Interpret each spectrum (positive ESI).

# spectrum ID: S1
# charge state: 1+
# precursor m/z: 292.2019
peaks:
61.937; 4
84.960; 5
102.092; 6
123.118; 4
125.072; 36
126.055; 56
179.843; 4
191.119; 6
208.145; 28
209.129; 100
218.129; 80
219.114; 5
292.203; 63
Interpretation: Likely formula C16H25N3O2 ([M+H]+, ion C16H26N3O2+). Likely class: Organonitrogen compounds. Elutes at 8.3 min.
Fragment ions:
- 292.203 C16H26N3O2+ precursor
- 219.114 C12H15N2O2+ loss of C4H11N
- 218.129 C12H16N3O+ loss of C4H10O
- 209.129 C11H17N2O2+ loss of C5H9N
- 208.145 C11H18N3O+ loss of C5H8O
- 191.119 C11H15N2O+
- 126.055 C6H8NO2+
- 125.072 C6H9N2O+
- 123.118 C9H15+
- 102.092 C5H12NO+

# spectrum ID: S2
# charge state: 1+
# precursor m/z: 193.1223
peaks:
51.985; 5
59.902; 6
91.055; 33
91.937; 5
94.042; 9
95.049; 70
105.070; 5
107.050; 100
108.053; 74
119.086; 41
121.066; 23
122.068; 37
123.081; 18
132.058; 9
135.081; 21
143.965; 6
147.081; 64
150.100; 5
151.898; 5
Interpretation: The ion is C12H17O2+. Elutes at 9.7 min.
Fragment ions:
- 147.081 C10H11O+ loss of C2H6O
- 135.081 C9H11O+ loss of C3H6O
- 123.081 C8H11O+ loss of C4H6O
- 121.066 C8H9O+ loss of C4H8O
- 119.086 C9H11+ loss of C3H6O2
- 107.050 C7H7O+ loss of C5H10O
- 105.070 C8H9+ loss of C4H8O2
- 95.049 C6H7O+ loss of C6H10O
- 91.055 C7H7+

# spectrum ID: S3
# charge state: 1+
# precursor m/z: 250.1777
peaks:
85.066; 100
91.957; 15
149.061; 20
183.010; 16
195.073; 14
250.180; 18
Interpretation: The ion is C13H25NNaO2+. This ion alone may not settle the call. Elutes at 9.3 min.
Fragment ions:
- 250.180 C13H25NNaO2+ precursor
- 85.066 C5H9O+

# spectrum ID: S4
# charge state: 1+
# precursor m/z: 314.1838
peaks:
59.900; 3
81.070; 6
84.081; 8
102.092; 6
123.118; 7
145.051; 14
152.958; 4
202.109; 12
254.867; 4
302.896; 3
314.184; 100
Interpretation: Likely formula C16H25N3O2 ([M+Na]+, ion C16H25N3NaO2+). Likely class: Organonitrogen compounds. This ion alone may not settle the call. Elutes at 8.3 min.
Fragment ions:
- 314.184 C16H25N3NaO2+ precursor
- 202.109 C10H15N2NaO+•
- 145.051 C7H8NNaO+•
- 123.118 C9H15+
- 102.092 C5H12NO+
- 84.081 C5H10N+
- 81.070 C6H9+

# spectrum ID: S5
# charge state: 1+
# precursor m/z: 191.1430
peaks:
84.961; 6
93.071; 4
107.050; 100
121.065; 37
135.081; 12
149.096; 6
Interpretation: The ion is C13H19O+. Elutes at 9.7 min.
Fragment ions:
- 149.096 C10H13O+ loss of C3H6
- 135.081 C9H11O+ loss of C4H8
- 121.065 C8H9O+ loss of C5H10
- 107.050 C7H7O+ loss of C6H12
- 93.071 C7H9+ loss of C6H10O

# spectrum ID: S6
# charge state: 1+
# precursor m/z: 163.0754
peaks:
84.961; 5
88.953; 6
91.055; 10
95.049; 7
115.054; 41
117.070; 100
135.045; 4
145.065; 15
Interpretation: Likely formula C10H10O2 ([M+H]+, ion C10H11O2+). Elutes at 8.5 min.
Fragment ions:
- 145.065 C10H9O+ loss of H2O
- 135.045 C8H7O2+ loss of C2H4
- 117.070 C9H9+ loss of CH2O2
- 115.054 C9H7+ loss of CH4O2
- 95.049 C6H7O+ loss of C4H4O
- 91.055 C7H7+ loss of C3H4O2

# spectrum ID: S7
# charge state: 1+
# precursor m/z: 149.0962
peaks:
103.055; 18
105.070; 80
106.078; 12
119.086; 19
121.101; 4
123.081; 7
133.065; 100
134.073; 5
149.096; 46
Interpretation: The ion is C10H13O+. Elutes at 9.7 min.
Fragment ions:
- 149.096 C10H13O+ precursor
- 133.065 C9H9O+ loss of CH4
- 123.081 C8H11O+ loss of C2H2
- 121.101 C9H13+ loss of CO
- 119.086 C9H11+ loss of CH2O
- 106.078 C8H10+•
- 105.070 C8H9+ loss of C2H4O
- 103.055 C8H7+ loss of C2H6O

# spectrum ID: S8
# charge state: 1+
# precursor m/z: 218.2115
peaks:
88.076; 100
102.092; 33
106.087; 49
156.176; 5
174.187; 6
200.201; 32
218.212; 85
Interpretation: The ion is C12H28NO2+. Elutes at 8.0 min.
Fragment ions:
- 218.212 C12H28NO2+ precursor
- 200.201 C12H26NO+ loss of H2O
- 156.176 C10H22N+ loss of C2H6O2

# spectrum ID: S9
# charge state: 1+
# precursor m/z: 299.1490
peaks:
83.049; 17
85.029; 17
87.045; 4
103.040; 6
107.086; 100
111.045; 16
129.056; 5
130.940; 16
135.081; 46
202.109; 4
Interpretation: Likely formula C15H22O6 ([M+H]+, ion C15H23O6+). Elutes at 8.2 min.
Ranked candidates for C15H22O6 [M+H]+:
- Cc1ccc(C2OCC(O)C(C(O)C(O)CO)O2)cc1C 0.13
- Cc1ccc(C2OC(CO)C(O)C(C(O)CO)O2)cc1C 0.08
- Cc1ccc(C2OCC(O)C(C(O)C(O)CO)O2)c(C)c1 0.06
- something else 0.73
Fragment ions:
- 135.081 C9H11O+
- 129.056 C6H9O3+
- 111.045 C6H7O2+
- 107.086 C8H11+
- 103.040 C4H7O3+
- 87.045 C4H7O2+
- 85.029 C4H5O2+
- 83.049 C5H7O+

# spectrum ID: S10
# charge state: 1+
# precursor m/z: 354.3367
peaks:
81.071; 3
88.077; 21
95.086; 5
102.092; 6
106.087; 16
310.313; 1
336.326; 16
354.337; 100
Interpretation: The ion is C22H44NO2+. Elutes at 9.8 min.
Fragment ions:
- 354.337 C22H44NO2+ precursor
- 336.326 C22H42NO+ loss of H2O
- 106.087 C4H12NO2+
- 102.092 C5H12NO+
- 95.086 C7H11+
- 88.077 C4H10NO+
- 81.071 C6H9+

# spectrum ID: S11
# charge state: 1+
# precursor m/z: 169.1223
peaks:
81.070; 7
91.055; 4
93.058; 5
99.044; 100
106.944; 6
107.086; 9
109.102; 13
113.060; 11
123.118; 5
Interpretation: Likely formula C10H16O2 ([M+H]+, ion C10H17O2+). Elutes at 9.1 min.
Ranked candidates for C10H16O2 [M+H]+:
- 2-hydroxy-3-(2-methylbutyl)cyclopent-2-en-1-one, CCC(C)CC1=C(O)C(=O)CC1 0.07
- 6-ethyl-2-propan-2-yl-2,3-dihydropyran-4-one, CCC1=CC(=O)CC(C(C)C)O1 0.05
- something else 0.88
Fragment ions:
- 123.118 C9H15+ loss of CH2O2
- 113.060 C6H9O2+ loss of C4H8
- 109.102 C8H13+ loss of C2H4O2
- 107.086 C8H11+ loss of C2H6O2
- 99.044 C5H7O2+ loss of C5H10
- 91.055 C7H7+ loss of C3H10O2
- 81.070 C6H9+ loss of C4H8O2

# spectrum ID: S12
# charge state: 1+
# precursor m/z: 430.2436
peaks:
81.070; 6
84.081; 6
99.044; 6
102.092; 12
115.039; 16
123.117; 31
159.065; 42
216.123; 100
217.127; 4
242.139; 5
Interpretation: The ion is C21H36NO8+. Likely class: Carboxylic acids and derivatives. Elutes at 7.2 min.
Fragment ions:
- 242.139 C12H20NO4+
- 216.123 C10H18NO4+
- 159.065 C7H11O4+
- 123.117 C9H15+
- 115.039 C5H7O3+
- 102.092 C5H12NO+
- 99.044 C5H7O2+
- 84.081 C5H10N+
- 81.070 C6H9+

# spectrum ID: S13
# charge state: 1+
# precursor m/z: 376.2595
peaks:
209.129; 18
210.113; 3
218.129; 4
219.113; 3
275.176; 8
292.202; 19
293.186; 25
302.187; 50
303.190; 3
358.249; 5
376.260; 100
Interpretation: The ion is C21H34N3O3+. Likely class: Benzene and substituted derivatives. Elutes at 9.5 min.
Fragment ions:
- 376.260 C21H34N3O3+ precursor
- 358.249 C21H32N3O2+ loss of H2O
- 302.187 C17H24N3O2+ loss of C4H10O
- 293.186 C16H25N2O3+ loss of C5H9N
- 292.202 C16H26N3O2+ loss of C5H8O
- 275.176 C16H23N2O2+
- 219.113 C12H15N2O2+
- 218.129 C12H16N3O+
- 210.113 C11H16NO3+
- 209.129 C11H17N2O2+

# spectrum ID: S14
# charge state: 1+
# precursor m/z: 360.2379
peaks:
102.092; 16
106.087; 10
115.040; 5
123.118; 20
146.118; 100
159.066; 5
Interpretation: Likely formula C18H33NO6 ([M+H]+, ion C18H34NO6+). Elutes at 6.2 min.
Ranked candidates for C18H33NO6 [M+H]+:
- COC(=O)CCC(=O)OC1CC(C)(C)N(OCC(C)(C)O)C(C)(C)C1 0.04
- CC(C)(O)CON1C(C)(C)CC(OC(=O)CCCC(=O)O)CC1(C)C 0.03
- CC1(C)CC(O)CC(C)(C)N1CCOCCOC(=O)CCCC(=O)O (in silico) 0.03
- something else 0.90
Fragment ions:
- 159.066 C7H11O4+
- 146.118 C7H16NO2+
- 123.118 C9H15+
- 115.040 C5H7O3+
- 106.087 C4H12NO2+
- 102.092 C5H12NO+

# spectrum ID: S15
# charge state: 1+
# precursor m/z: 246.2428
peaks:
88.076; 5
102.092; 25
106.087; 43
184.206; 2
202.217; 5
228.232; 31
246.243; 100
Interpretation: The ion is C14H32NO2+. Elutes at 8.8 min.
Fragment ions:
- 246.243 C14H32NO2+ precursor
- 228.232 C14H30NO+ loss of H2O
- 202.217 C12H28NO+ loss of C2H4O
- 184.206 C12H26N+ loss of C2H6O2

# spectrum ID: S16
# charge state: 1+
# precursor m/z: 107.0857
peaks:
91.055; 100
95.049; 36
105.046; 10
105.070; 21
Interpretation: The ion is C8H11+. Elutes at 9.1 min.
Ranked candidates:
- O-Xylene, Cc1ccccc1C as [M+H]+ 0.22
- 5,6-dimethylcyclohexa-2,4-dien-1-ol, CC1=CC=CC(O)C1C as [M+H-H2O]+ 0.08
- Cc1cccc(C)c1 as [M+H]+ 0.06
- 2,5-dimethylcyclohexa-2,4-dien-1-ol, CC1=CC=C(C)C(O)C1 as [M+H-H2O]+ 0.06
- P-Xylene, Cc1ccc(C)cc1 as [M+H]+ 0.04
- something else 0.54
Fragment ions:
- 91.055 C7H7+ loss of CH4

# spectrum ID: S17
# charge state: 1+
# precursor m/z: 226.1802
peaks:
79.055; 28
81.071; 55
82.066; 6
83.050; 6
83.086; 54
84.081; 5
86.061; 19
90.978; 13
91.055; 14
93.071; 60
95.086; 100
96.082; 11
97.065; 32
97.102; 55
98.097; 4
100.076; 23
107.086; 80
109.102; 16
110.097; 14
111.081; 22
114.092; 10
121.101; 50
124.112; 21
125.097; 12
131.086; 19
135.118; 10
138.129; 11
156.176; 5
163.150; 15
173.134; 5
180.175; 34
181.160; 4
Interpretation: The ion is C13H24NO2+. Elutes at 9.2 min.
Fragment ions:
- 181.160 C12H21O+ loss of CH3NO
- 180.175 C12H22N+ loss of CH2O2
- 173.134 C13H17+ loss of 2 H2O + NH3
- 156.176 C10H22N+ loss of C3H2O2
- 138.129 C9H16N+ loss of C4H8O2
- 135.118 C10H15+ loss of C3H9NO2
- 131.086 C10H11+ loss of C3H13NO2
- 125.097 C8H13O+
- 124.112 C8H14N+
- 121.101 C9H13+
- 114.092 C6H12NO+
- 111.081 C7H11O+
- 110.097 C7H12N+
- 109.102 C8H13+
- 107.086 C8H11+
- 100.076 C5H10NO+
- 98.097 C6H12N+
- 97.102 C7H13+
- 97.065 C6H9O+
- 96.082 C6H10N+
- 95.086 C7H11+
- 93.071 C7H9+
- 91.055 C7H7+
- 86.061 C4H8NO+
- 84.081 C5H10N+
- 83.086 C6H11+
- 83.050 C5H7O+
- 82.066 C5H8N+
- 81.071 C6H9+
- 79.055 C6H7+

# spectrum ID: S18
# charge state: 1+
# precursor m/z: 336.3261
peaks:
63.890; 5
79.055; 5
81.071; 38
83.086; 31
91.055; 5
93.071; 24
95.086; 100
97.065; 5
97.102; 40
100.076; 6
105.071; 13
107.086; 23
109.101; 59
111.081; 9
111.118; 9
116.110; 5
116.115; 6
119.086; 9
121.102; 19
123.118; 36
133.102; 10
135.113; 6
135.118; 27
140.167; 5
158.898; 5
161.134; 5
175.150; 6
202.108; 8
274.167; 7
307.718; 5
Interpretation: The ion is C22H42NO+. Elutes at 9.2 min.
Fragment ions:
- 161.134 C12H17+
- 135.118 C10H15+
- 133.102 C10H13+
- 123.118 C9H15+
- 121.102 C9H13+
- 119.086 C9H11+
- 111.118 C8H15+
- 111.081 C7H11O+
- 109.101 C8H13+
- 107.086 C8H11+
- 105.071 C8H9+
- 100.076 C5H10NO+
- 97.102 C7H13+
- 97.065 C6H9O+
- 95.086 C7H11+
- 93.071 C7H9+
- 91.055 C7H7+
- 83.086 C6H11+
- 81.071 C6H9+
- 79.055 C6H7+

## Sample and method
Instrument: Thermo Fusion
Material: metabolite standards
Run type: standard
Project: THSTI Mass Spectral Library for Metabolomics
